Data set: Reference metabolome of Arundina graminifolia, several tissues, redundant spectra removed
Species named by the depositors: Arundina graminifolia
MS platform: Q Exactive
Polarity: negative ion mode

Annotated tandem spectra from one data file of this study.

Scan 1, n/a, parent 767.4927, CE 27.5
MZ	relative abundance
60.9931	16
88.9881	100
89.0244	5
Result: No annotation.

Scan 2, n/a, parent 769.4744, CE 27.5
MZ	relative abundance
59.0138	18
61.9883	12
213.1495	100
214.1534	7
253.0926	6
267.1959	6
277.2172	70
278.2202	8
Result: Not annotated.

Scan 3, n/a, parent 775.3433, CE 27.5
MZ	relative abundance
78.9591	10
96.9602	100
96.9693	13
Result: Not annotated.

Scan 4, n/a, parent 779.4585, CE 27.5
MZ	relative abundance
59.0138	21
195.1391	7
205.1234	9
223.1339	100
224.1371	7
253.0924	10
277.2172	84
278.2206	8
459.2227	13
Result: Not annotated.

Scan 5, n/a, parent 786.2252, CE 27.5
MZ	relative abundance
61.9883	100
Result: No confident match or formula.

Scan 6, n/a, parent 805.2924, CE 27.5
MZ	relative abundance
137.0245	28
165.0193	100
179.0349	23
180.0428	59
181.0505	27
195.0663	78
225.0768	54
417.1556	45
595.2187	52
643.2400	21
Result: The ion is C39H49O18-.
Fragment ions: 137.0245 C7H5O3- | 165.0193 C8H5O4- | 179.0349 C9H7O4- | 180.0428 C9H8O4-• | 181.0505 C9H9O4- | 195.0663 C10H11O4- | 225.0768 C11H13O5- | 417.1556 C22H25O8- | 595.2187 C32H35O11- | 643.2400 C33H39O13- (C6H10O5 lost)

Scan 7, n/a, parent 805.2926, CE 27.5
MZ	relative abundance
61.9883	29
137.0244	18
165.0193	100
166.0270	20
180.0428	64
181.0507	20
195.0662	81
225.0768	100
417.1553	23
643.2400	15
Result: The ion is C39H49O18-. Likely class: Lignan glycosides.
Fragment ions: 137.0244 C7H5O3- | 165.0193 C8H5O4- | 166.0270 C8H6O4-• | 180.0428 C9H8O4-• | 181.0507 C9H9O4- | 195.0662 C10H11O4- | 225.0768 C11H13O5- | 417.1553 C22H25O8- | 643.2400 C33H39O13- (C6H10O5 lost)

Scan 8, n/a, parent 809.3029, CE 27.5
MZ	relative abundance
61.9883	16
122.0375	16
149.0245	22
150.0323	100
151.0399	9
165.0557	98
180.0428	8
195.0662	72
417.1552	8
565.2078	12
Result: The ion is C42H49O16-.
Fragment ions: 122.0375 C7H6O2-• | 149.0245 C8H5O3- | 150.0323 C8H6O3-• | 151.0399 C8H7O3- | 165.0557 C9H9O3- | 195.0662 C10H11O4- | 417.1552 C22H25O8- | 565.2078 C31H33O10-

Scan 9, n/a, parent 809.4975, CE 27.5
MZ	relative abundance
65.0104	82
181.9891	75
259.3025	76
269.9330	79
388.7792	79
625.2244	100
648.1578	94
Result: No annotation.

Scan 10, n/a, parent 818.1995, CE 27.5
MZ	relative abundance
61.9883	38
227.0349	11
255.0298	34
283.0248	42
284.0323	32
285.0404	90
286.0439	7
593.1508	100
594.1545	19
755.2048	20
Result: No annotation.

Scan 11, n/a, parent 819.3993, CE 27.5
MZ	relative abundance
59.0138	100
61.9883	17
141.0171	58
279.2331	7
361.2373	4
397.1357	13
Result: No confident match or formula.

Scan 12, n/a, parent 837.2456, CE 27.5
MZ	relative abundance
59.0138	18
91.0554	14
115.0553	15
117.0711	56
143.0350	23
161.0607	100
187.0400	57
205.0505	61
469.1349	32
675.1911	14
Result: C38H45O21-; most likely C38H46O21 as [M-H]-. No structure assigned.
Fragment ions: 59.0138 C2H3O2- | 91.0554 C7H7- | 115.0553 C9H7- | 117.0711 C9H9- | 143.0350 C6H7O4- | 161.0607 C10H9O2- | 187.0400 C11H7O3- | 205.0505 C11H9O4- | 469.1349 C21H25O12-

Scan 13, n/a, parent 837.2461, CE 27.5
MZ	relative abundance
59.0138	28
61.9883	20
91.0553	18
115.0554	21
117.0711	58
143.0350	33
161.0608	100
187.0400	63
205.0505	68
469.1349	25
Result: The ion is C38H45O21-.
Fragment ions: 59.0138 C2H3O2- | 91.0553 C7H7- | 115.0554 C9H7- | 117.0711 C9H9- | 143.0350 C6H7O4- | 161.0608 C10H9O2- | 187.0400 C11H7O3- | 205.0505 C11H9O4- | 469.1349 C21H25O12-

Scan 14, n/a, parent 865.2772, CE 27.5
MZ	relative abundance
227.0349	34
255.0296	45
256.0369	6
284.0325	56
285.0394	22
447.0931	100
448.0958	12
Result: Unassigned.

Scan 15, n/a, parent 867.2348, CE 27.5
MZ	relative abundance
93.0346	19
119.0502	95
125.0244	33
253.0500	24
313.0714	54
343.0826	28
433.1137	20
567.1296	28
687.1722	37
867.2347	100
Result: The ion is C42H43O20-.
Fragment ions: 93.0346 C6H5O- | 119.0502 C8H7O- | 125.0244 C6H5O3- | 343.0826 C18H15O7- | 567.1296 C32H23O10- | 687.1722 C36H31O14- (C6H12O6 lost) | 867.2347 C42H43O20- (precursor)

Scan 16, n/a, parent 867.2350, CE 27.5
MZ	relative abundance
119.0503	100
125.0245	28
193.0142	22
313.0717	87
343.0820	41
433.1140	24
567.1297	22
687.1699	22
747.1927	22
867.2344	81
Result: The ion is C42H43O20-.
Fragment ions: 119.0503 C8H7O- | 125.0245 C6H5O3- | 193.0142 C9H5O5- | 313.0717 C17H13O6- | 433.1140 C21H21O10- | 567.1297 C32H23O10- | 747.1927 C38H35O16- (C4H8O4 lost) | 867.2344 C42H43O20- (precursor)

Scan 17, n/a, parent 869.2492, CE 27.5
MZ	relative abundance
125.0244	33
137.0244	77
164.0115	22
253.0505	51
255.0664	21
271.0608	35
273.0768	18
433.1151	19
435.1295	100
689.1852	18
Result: C42H45O20-; most likely C42H46O20 as [M-H]-. No structure assigned.
Fragment ions: 125.0244 C6H5O3- | 137.0244 C7H5O3- | 253.0505 C15H9O4- | 255.0664 C15H11O4- | 273.0768 C15H13O5- | 433.1151 C21H21O10- | 435.1295 C21H23O10-
Possible structures for C42H46O20 [M-H]- (probability): OCC1OC(OC2Cc3c(O)cc(O)c(C4c5c(O)cc(O)cc5OC(c5ccc(O)cc5)C4OC4OC(CO)C(O)C(O)C4O)c3OC2c2ccc(O)cc2)C(O)C(O)C1O (in silico) (0.18) | none of these (0.82)

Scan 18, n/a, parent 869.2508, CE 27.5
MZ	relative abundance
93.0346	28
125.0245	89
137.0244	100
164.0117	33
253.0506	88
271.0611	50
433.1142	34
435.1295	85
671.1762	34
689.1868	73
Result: The ion is C42H45O20-.
Fragment ions: 93.0346 C6H5O- | 125.0245 C6H5O3- | 137.0244 C7H5O3- | 253.0506 C15H9O4- | 271.0611 C15H11O5- | 433.1142 C21H21O10- | 435.1295 C21H23O10-

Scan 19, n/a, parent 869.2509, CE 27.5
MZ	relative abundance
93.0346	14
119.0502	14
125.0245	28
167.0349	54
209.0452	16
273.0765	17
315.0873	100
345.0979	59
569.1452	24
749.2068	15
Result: The ion is C42H45O20-.
Fragment ions: 93.0346 C6H5O- | 119.0502 C8H7O- | 125.0245 C6H5O3- | 167.0349 C8H7O4- | 209.0452 C10H9O5- | 315.0873 C17H15O6- | 345.0979 C18H17O7- | 569.1452 C32H25O10-

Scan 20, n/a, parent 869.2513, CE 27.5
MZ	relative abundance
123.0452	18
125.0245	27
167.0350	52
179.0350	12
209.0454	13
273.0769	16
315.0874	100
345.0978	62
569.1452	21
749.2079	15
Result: C42H45O20-; most likely C42H46O20 as [M-H]-. No structure assigned.
Fragment ions: 123.0452 C7H7O2- | 125.0245 C6H5O3- | 167.0350 C8H7O4- | 179.0350 C9H7O4- | 209.0454 C10H9O5- | 273.0769 C15H13O5- | 315.0874 C17H15O6- | 345.0978 C18H17O7- | 569.1452 C32H25O10-

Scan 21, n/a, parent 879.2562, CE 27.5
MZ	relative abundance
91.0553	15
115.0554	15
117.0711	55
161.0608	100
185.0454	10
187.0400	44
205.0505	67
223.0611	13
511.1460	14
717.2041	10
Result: C40H47O22-; most likely C40H48O22 as [M-H]-. No structure assigned.
Fragment ions: 91.0553 C7H7- | 115.0554 C9H7- | 117.0711 C9H9- | 161.0608 C10H9O2- | 185.0454 C8H9O5- | 187.0400 C11H7O3- | 205.0505 C11H9O4- | 223.0611 C11H11O5- | 511.1460 C23H27O13- | 717.2041 C34H37O17- (C6H10O5 lost)

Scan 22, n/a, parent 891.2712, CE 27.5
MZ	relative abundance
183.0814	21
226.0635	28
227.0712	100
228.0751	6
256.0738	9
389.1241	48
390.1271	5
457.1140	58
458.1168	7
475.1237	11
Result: No confident match or formula.

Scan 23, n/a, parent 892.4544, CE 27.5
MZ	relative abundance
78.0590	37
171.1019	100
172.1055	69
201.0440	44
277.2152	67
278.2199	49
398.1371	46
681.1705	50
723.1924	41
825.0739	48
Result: No annotation.

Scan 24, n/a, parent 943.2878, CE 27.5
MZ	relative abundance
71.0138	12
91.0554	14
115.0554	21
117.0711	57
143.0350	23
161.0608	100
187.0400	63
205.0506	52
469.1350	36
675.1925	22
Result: C45H51O22-; most likely C45H52O22 as [M-H]-. No structure assigned.
Fragment ions: 71.0138 C3H3O2- | 91.0554 C7H7- | 115.0554 C9H7- | 117.0711 C9H9- | 143.0350 C6H7O4- | 161.0608 C10H9O2- | 187.0400 C11H7O3- | 205.0506 C11H9O4- | 469.1350 C21H25O12-

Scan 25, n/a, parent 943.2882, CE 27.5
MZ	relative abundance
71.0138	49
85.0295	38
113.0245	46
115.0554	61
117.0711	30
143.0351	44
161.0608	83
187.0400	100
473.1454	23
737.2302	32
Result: C45H51O22-; most likely C45H52O22 as [M-H]-. No structure assigned.
Fragment ions: 71.0138 C3H3O2- | 85.0295 C4H5O2- | 113.0245 C5H5O3- | 115.0554 C9H7- | 117.0711 C9H9- | 143.0351 C6H7O4- | 161.0608 C10H9O2- | 187.0400 C11H7O3- | 473.1454 C24H25O10- | 737.2302 C34H41O18-

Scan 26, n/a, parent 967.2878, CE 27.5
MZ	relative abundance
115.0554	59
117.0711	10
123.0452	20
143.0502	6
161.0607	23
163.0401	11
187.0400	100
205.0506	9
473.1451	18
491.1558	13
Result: The ion is C47H51O22-.
Fragment ions: 115.0554 C9H7- | 117.0711 C9H9- | 123.0452 C7H7O2- | 143.0502 C10H7O- | 161.0607 C10H9O2- | 163.0401 C9H7O3- | 187.0400 C11H7O3- | 205.0506 C11H9O4- | 473.1451 C24H25O10- | 491.1558 C24H27O11-

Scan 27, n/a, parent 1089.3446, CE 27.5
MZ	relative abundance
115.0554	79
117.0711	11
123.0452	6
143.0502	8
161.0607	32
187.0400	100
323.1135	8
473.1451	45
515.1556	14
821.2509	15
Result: C51H61O26-; most likely C51H62O26 as [M-H]-. No structure assigned. Likely class: Organooxygen compounds.
Fragment ions: 115.0554 C9H7- | 117.0711 C9H9- | 123.0452 C7H7O2- | 143.0502 C10H7O- | 161.0607 C10H9O2- | 187.0400 C11H7O3- | 323.1135 C16H19O7- | 473.1451 C24H25O10- | 515.1556 C26H27O11- | 821.2509 C38H45O20-
Possible structures for C51H62O26 [M-H]- (probability): CC(=O)OCC1OC(OC(CC(=O)OCc2ccc(OC3OC(CO)C(O)C(O)C3O)cc2)(Cc2ccccc2)C(=O)OCc2ccc(OC3OC(CO)C(O)C(O)C3O)cc2)C(OC(C)=O)C(OC(C)=O)C1OC(C)=O (0.12) | none of these (0.88)

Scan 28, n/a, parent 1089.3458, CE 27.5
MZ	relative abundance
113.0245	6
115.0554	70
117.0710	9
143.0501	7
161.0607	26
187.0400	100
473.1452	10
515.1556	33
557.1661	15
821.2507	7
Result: C51H61O26-; most likely C51H62O26 as [M-H]-. No structure assigned. Likely class: Organooxygen compounds.
Fragment ions: 113.0245 C5H5O3- | 115.0554 C9H7- | 117.0710 C9H9- | 143.0501 C10H7O- | 161.0607 C10H9O2- | 187.0400 C11H7O3- | 473.1452 C24H25O10- | 515.1556 C26H27O11- | 821.2507 C38H45O20-
Possible structures for C51H62O26 [M-H]- (probability): CC(=O)OCC1OC(OC(CC(=O)OCc2ccc(OC3OC(CO)C(O)C(O)C3O)cc2)(Cc2ccccc2)C(=O)OCc2ccc(OC3OC(CO)C(O)C(O)C3O)cc2)C(OC(C)=O)C(OC(C)=O)C1OC(C)=O (0.12) | none of these (0.88)

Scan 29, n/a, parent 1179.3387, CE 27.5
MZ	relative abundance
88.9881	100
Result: Unassigned.
